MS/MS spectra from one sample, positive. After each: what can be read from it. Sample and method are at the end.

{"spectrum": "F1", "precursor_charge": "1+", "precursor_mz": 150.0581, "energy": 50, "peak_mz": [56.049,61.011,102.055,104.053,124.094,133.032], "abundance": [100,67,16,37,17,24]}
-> Methionine, C5H11NO2S, [M+H]+, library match (level 2). SMILES CSCCC(N)C(=O)O. (Organic acids and derivatives / Carboxylic acids and derivatives). Eluted at 88 s.
Fragment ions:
56.049 C3H6N+ loss of C2H6O2S
61.011 C2H5S+ loss of C3H7NO2
102.055 C4H8NO2+ loss of CH4S
104.053 C4H10NS+ loss of CH2O2
133.032 C5H9O2S+ loss of NH3

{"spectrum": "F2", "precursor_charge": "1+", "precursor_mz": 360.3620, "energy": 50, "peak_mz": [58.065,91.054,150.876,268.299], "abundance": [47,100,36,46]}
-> Cetalkonium, CCCCCCCCCCCCCCCC[N+](C)(C)Cc1ccccc1 or a close isomer (C25H46N, [M]+). Class: Benzene and substituted derivatives. Estimated probability 0.96. Eluted at 89 s.
Fragment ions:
58.065 C3H8N+
91.054 C7H7+
Candidates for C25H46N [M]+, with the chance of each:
Cetalkonium, CCCCCCCCCCCCCCCC[N+](C)(C)Cc1ccccc1, p=0.96
none of these, p=0.04

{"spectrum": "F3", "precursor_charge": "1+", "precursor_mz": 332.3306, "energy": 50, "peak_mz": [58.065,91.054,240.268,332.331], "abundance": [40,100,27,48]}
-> Benzyl-dimethyl-tetradecylammonium, CCCCCCCCCCCCCC[N+](C)(C)Cc1ccccc1 or a close isomer (C23H42N, [M]+). Class: Benzene and substituted derivatives. Estimated probability 0.97. Eluted at 89 s.
Fragment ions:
58.065 C3H8N+
91.054 C7H7+
240.268 C16H34N+ loss of C7H8
332.331 precursor
Candidates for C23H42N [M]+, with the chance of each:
Benzyl-dimethyl-tetradecylammonium, CCCCCCCCCCCCCC[N+](C)(C)Cc1ccccc1, p=0.97
none of these, p=0.03

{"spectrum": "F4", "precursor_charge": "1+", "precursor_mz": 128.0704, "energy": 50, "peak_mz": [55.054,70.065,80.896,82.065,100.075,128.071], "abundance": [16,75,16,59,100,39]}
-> Composition C6H10NO2+; not identified further. Estimated probability 0.99. Eluted at 89 s.
Fragment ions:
55.054 C4H7+ loss of C2H3NO2
70.065 C4H8N+ loss of C2H2O2
82.065 C5H8N+ loss of CH2O2
100.075 C5H10NO+ loss of CO
128.071 precursor

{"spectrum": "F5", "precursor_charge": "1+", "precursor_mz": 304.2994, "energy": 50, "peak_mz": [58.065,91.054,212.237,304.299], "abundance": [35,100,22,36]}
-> Benzododecinium, CCCCCCCCCCCC[N+](C)(C)Cc1ccccc1 or a close isomer (C21H38N, [M]+). Class: Benzene and substituted derivatives. Estimated probability 0.97. Eluted at 90 s.
Fragment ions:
58.065 C3H8N+
91.054 C7H7+
212.237 C14H30N+ loss of C7H8
304.299 precursor
Candidates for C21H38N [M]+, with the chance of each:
Benzododecinium, CCCCCCCCCCCC[N+](C)(C)Cc1ccccc1, p=0.97
none of these, p=0.03

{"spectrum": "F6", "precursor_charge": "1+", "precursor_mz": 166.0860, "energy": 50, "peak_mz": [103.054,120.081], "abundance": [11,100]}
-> Phenylalanine, NC(Cc1ccccc1)C(=O)O; C9H11NO2, [M+H]+. No standard was run. Class: Carboxylic acids and derivatives. Estimated probability 0.94. Eluted at 91 s.
Fragment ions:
103.054 C8H7+ loss of CH5NO2
120.081 C8H10N+ phenylalanine immonium
Candidates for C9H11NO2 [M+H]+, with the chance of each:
Phenylalanine, NC(Cc1ccccc1)C(=O)O, p=0.94
none of these, p=0.06

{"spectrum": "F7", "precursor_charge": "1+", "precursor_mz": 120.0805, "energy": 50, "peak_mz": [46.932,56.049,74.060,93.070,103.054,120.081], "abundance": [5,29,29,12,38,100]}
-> Composition C8H10N+; not identified further. May be an in-source fragment. Estimated probability 1.00. Eluted at 91 s.
Fragment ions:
56.049 C3H6N+ loss of C5H4
93.070 C7H9+ loss of HCN
103.054 C8H7+ loss of NH3
120.081 precursor

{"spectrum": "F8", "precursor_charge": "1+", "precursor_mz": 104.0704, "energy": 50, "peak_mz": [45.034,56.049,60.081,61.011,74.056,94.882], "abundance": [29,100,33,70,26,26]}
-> Likely formula C4H9NO2 ([M+H]+, ion C4H10NO2+). Estimated probability 0.96. Eluted at 93 s.
Fragment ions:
45.034 C2H5O+ loss of C2H5NO
56.049 C3H6N+ loss of CH4O2
60.081 C3H10N+ loss of CO2

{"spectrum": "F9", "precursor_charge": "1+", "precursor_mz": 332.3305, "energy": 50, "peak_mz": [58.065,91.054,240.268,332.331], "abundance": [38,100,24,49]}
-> Benzyl-dimethyl-tetradecylammonium, CCCCCCCCCCCCCC[N+](C)(C)Cc1ccccc1 or a close isomer (C23H42N, [M]+). Class: Benzene and substituted derivatives. Estimated probability 0.97. Eluted at 94 s.
Fragment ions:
58.065 C3H8N+
91.054 C7H7+
240.268 C16H34N+ loss of C7H8
332.331 precursor
Candidates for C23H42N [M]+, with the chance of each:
Benzyl-dimethyl-tetradecylammonium, CCCCCCCCCCCCCC[N+](C)(C)Cc1ccccc1, p=0.97
none of these, p=0.03

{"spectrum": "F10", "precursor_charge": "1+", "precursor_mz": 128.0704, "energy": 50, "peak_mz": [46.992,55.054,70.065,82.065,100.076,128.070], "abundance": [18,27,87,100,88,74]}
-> Likely formula C6H9NO2 ([M+H]+, ion C6H10NO2+). Estimated probability 0.79. Eluted at 94 s.
Fragment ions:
55.054 C4H7+ loss of C2H3NO2
70.065 C4H8N+ loss of C2H2O2
82.065 C5H8N+ loss of CH2O2
100.076 C5H10NO+ loss of CO
128.070 precursor

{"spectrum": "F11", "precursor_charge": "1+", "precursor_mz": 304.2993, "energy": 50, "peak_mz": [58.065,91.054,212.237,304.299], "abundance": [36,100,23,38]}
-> Benzododecinium, CCCCCCCCCCCC[N+](C)(C)Cc1ccccc1 or a close isomer (C21H38N, [M]+). Class: Benzene and substituted derivatives. Estimated probability 0.97. Eluted at 95 s.
Fragment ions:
58.065 C3H8N+
91.054 C7H7+
212.237 C14H30N+ loss of C7H8
304.299 precursor
Candidates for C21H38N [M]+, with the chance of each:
Benzododecinium, CCCCCCCCCCCC[N+](C)(C)Cc1ccccc1, p=0.97
none of these, p=0.03

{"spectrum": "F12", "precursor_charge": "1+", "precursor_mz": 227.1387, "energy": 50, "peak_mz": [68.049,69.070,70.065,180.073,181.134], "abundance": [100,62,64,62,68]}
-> Likely formula C11H18N2O3 ([M+H]+, ion C11H19N2O3+). Class: Carboxylic acids and derivatives. Estimated probability 0.88. Eluted at 96 s.
Fragment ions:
68.049 C4H6N+
69.070 C5H9+
70.065 C4H8N+
181.134 C10H17N2O+ loss of CH2O2

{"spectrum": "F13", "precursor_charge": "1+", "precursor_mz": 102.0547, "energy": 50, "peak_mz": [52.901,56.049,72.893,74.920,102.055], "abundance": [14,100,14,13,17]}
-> Composition C4H8NO2+; not identified further. May be an in-source fragment. Estimated probability 0.99. Eluted at 96 s.
Fragment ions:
56.049 C3H6N+ loss of CH2O2
102.055 precursor

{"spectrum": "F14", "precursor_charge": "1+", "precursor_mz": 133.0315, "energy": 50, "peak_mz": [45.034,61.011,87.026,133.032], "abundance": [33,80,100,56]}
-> Composition C5H9O2S+; not identified further. Estimated probability 0.99. Eluted at 96 s.
Fragment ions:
45.034 C2H5O+ loss of C3H4OS
61.011 C2H5S+ loss of C3H4O2
87.026 C4H7S+ loss of CH2O2
133.032 precursor
Candidates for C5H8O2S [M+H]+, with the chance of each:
2,4-dimethyl-1,3-oxathiolan-5-one, CC1OC(=O)C(C)S1, p=0.13
THTC, O=C(O)C1CCCS1, p=0.04
none of these, p=0.83

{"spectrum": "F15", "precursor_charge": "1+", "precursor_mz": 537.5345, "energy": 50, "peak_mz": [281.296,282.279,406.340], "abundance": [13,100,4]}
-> Composition C34H69N2O2+; not identified further. Estimated probability 0.95. Eluted at 96 s.
Fragment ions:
281.296 C18H37N2+
282.279 C18H36NO+
Candidates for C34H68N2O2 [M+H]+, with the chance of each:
N-[2-(hexadecanoylamino)ethyl]hexadecanamide, CCCCCCCCCCCCCCCC(=O)NCCNC(=O)CCCCCCCCCCCCCCC, p=0.43
2-hexyl-N-[2-(2-hexyldecanoylamino)ethyl]decanamide, CCCCCCCCC(CCCCCC)C(=O)NCCNC(=O)C(CCCCCC)CCCCCCCC, p=0.06
none of these, p=0.51

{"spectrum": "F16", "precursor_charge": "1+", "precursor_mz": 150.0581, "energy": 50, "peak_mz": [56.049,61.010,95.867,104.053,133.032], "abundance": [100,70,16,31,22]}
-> Likely formula C5H11NO2S ([M+H]+, ion C5H12NO2S+). Estimated probability 0.77. Eluted at 97 s.
Fragment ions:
56.049 C3H6N+ loss of C2H6O2S
61.010 C2H5S+ loss of C3H7NO2
104.053 C4H10NS+ loss of CH2O2
133.032 C5H9O2S+ loss of NH3
Candidates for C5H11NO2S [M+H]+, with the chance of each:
Methionine, CSCCC(N)C(=O)O, p=0.32
none of these, p=0.68

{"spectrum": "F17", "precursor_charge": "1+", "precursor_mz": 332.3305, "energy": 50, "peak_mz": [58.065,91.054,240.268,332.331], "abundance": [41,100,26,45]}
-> Benzyl-dimethyl-tetradecylammonium, CCCCCCCCCCCCCC[N+](C)(C)Cc1ccccc1 or a close isomer (C23H42N, [M]+). Class: Benzene and substituted derivatives. Estimated probability 0.97. Eluted at 98 s.
Fragment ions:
58.065 C3H8N+
91.054 C7H7+
240.268 C16H34N+ loss of C7H8
332.331 precursor
Candidates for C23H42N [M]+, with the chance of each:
Benzyl-dimethyl-tetradecylammonium, CCCCCCCCCCCCCC[N+](C)(C)Cc1ccccc1, p=0.97
none of these, p=0.03

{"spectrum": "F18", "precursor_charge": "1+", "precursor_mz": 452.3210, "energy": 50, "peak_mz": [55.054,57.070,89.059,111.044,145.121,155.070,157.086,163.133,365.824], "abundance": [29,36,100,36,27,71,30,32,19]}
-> Bis[2-(2-butoxyethoxy)ethyl] hexandioate, CCCCOCCOCCOC(=O)CCCCC(=O)OCCOCCOCCCC or a close isomer (C22H42O8, [M+NH4]+). Estimated probability 0.91. Eluted at 98 s.
Fragment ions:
55.054 C4H7+
57.070 C4H9+
89.059 C4H9O2+
111.044 C6H7O2+
145.121 C8H17O2+
155.070 C8H11O3+
157.086 C8H13O3+
163.133 C8H19O3+
Candidates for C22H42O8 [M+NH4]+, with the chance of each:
Bis[2-(2-butoxyethoxy)ethyl] hexandioate, CCCCOCCOCCOC(=O)CCCCC(=O)OCCOCCOCCCC, p=0.34
bis[2-(2-butoxyethoxy)ethyl] 2-propylpropanedioate, CCCCOCCOCCOC(=O)C(CCC)C(=O)OCCOCCOCCCC, p=0.03
none of these, p=0.63

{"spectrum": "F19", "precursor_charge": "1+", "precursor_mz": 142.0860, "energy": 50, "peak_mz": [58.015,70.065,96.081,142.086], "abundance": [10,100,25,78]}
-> Composition C7H12NO2+; not identified further. Estimated probability 0.99. Eluted at 98 s.
Fragment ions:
70.065 C4H8N+ loss of C3H4O2
96.081 C6H10N+ loss of CH2O2
142.086 precursor

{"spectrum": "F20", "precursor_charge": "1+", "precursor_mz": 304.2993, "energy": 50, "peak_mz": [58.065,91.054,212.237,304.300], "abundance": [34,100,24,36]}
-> Composition C21H38N+; not identified further. Class: Benzene and substituted derivatives. Estimated probability 1.00. Eluted at 99 s.
Fragment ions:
58.065 C3H8N+
91.054 C7H7+
212.237 C14H30N+ loss of C7H8
304.300 precursor

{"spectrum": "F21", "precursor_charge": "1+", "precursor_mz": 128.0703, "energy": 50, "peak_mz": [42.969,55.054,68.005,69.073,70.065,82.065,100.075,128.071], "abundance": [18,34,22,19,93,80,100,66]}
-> Composition C6H10NO2+; not identified further. Estimated probability 0.99. Eluted at 99 s.
Fragment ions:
55.054 C4H7+ loss of C2H3NO2
70.065 C4H8N+ loss of C2H2O2
82.065 C5H8N+ loss of CH2O2
100.075 C5H10NO+ loss of CO
128.071 precursor
Candidates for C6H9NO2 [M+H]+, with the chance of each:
5,6,7,7a-tetrahydro-3H-pyrrolo[1,2-c][1,3]oxazol-1-one, O=C1OCN2CCCC12, p=0.21
none of these, p=0.79

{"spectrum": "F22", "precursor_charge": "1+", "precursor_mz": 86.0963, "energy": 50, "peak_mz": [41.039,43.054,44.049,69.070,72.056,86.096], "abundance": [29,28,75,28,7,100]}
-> Composition C5H12N+; not identified further. May be an in-source fragment. Estimated probability 1.00. Eluted at 100 s.
Fragment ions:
41.039 C3H5+ loss of C2H7N
43.054 C3H7+ loss of C2H5N
44.049 C2H6N+ loss of C3H6
69.070 C5H9+ loss of NH3
86.096 precursor

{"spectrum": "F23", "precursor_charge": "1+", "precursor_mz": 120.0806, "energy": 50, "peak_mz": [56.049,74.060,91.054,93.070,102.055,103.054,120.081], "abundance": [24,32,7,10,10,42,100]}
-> Composition C8H10N+; not identified further. May be an in-source fragment. Estimated probability 1.00. Eluted at 100 s.
Fragment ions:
56.049 C3H6N+ loss of C5H4
91.054 C7H7+ loss of CH3N
93.070 C7H9+ loss of HCN
103.054 C8H7+ loss of NH3
120.081 precursor

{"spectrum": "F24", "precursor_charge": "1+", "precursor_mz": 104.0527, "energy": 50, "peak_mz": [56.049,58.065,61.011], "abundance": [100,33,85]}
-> Likely formula C4H9NS ([M+H]+, ion C4H10NS+). Estimated probability 0.94. Eluted at 101 s.
Fragment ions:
56.049 C3H6N+ loss of CH4S
58.065 C3H8N+ loss of CH2S
61.011 C2H5S+ loss of C2H5N
Candidates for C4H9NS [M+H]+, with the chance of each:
CSCCC=N (in silico), p=0.17
1-(methylsulfanylmethyl)aziridine, CSCN1CC1, p=0.10
N-(methylsulfanylmethyl)ethenamine, C=CNCSC, p=0.05
none of these, p=0.68

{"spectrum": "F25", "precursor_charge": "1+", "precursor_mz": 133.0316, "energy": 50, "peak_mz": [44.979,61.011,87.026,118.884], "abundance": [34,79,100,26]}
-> Composition C5H9O2S+; not identified further. Estimated probability 1.00. Eluted at 101 s.
Fragment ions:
44.979 CHS+ loss of C4H8O2
61.011 C2H5S+ loss of C3H4O2
87.026 C4H7S+ loss of CH2O2

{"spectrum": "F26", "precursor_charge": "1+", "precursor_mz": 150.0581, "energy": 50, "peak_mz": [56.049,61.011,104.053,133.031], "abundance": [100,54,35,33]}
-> Methionine, CSCCC(N)C(=O)O; C5H11NO2S, [M+H]+. No standard was run. Class: Carboxylic acids and derivatives. Estimated probability 0.91. Eluted at 102 s.
Fragment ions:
56.049 C3H6N+ loss of C2H6O2S
61.011 C2H5S+ loss of C3H7NO2
104.053 C4H10NS+ loss of CH2O2
133.031 C5H9O2S+ loss of NH3
Candidates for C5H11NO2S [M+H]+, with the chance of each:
Methionine, CSCCC(N)C(=O)O, p=0.91
none of these, p=0.09

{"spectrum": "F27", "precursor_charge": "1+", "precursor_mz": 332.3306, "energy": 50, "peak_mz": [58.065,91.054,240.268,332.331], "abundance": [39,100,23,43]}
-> Composition C23H42N+; not identified further. Class: Benzene and substituted derivatives. Estimated probability 1.00. Eluted at 103 s.
Fragment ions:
58.065 C3H8N+
91.054 C7H7+
240.268 C16H34N+ loss of C7H8
332.331 precursor

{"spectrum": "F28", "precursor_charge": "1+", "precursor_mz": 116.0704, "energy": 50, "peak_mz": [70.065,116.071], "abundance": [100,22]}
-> Composition C5H10NO2+; not identified further. Class: Carboxylic acids and derivatives. May be an in-source fragment. Estimated probability 1.00. Eluted at 104 s.
Fragment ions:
70.065 C4H8N+ loss of CH2O2
116.071 precursor

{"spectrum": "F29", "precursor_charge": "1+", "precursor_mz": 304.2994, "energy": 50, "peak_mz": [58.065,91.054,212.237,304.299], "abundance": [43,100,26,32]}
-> Benzododecinium, CCCCCCCCCCCC[N+](C)(C)Cc1ccccc1 or a close isomer (C21H38N, [M]+). Class: Benzene and substituted derivatives. Estimated probability 0.97. Eluted at 104 s.
Fragment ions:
58.065 C3H8N+
91.054 C7H7+
212.237 C14H30N+ loss of C7H8
304.299 precursor
Candidates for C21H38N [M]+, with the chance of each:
Benzododecinium, CCCCCCCCCCCC[N+](C)(C)Cc1ccccc1, p=0.97
none of these, p=0.03

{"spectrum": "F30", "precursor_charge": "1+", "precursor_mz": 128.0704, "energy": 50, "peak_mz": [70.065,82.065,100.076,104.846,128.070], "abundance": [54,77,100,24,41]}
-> Composition C6H10NO2+; not identified further. Estimated probability 0.99. Eluted at 104 s.
Fragment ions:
70.065 C4H8N+ loss of C2H2O2
82.065 C5H8N+ loss of CH2O2
100.076 C5H10NO+ loss of CO
128.070 precursor
Candidates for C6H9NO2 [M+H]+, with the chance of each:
5,6,7,7a-tetrahydro-3H-pyrrolo[1,2-c][1,3]oxazol-1-one, O=C1OCN2CCCC12, p=0.21
none of these, p=0.79

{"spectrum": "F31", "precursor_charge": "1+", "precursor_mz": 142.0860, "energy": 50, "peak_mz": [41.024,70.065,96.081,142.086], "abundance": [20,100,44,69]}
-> Composition C7H12NO2+; not identified further. Estimated probability 0.99. Eluted at 104 s.
Fragment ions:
70.065 C4H8N+ loss of C3H4O2
96.081 C6H10N+ loss of CH2O2
142.086 precursor

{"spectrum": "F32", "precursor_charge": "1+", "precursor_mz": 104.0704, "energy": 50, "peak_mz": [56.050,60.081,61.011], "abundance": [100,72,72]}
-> Likely formula C4H9NO2 ([M+H]+, ion C4H10NO2+). Estimated probability 0.98. Eluted at 104 s.
Fragment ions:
56.050 C3H6N+ loss of CH4O2
60.081 C3H10N+ loss of CO2

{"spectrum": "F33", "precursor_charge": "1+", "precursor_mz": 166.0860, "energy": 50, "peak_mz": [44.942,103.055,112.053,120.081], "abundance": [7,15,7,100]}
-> Likely formula C9H11NO2 ([M+H]+, ion C9H12NO2+). Estimated probability 0.95. Eluted at 105 s.
Fragment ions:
103.055 C8H7+ loss of CH5NO2
120.081 C8H10N+ loss of CH2O2
Candidates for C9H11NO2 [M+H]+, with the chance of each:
Phenylalanine, NC(Cc1ccccc1)C(=O)O, p=0.26
Atrolactamide, CC(O)(C(N)=O)c1ccccc1, p=0.03
none of these, p=0.71

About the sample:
MS platform: Thermo Orbitrap Exploris 240
Run type: blank
Run details: material: Bacterial cells
Study: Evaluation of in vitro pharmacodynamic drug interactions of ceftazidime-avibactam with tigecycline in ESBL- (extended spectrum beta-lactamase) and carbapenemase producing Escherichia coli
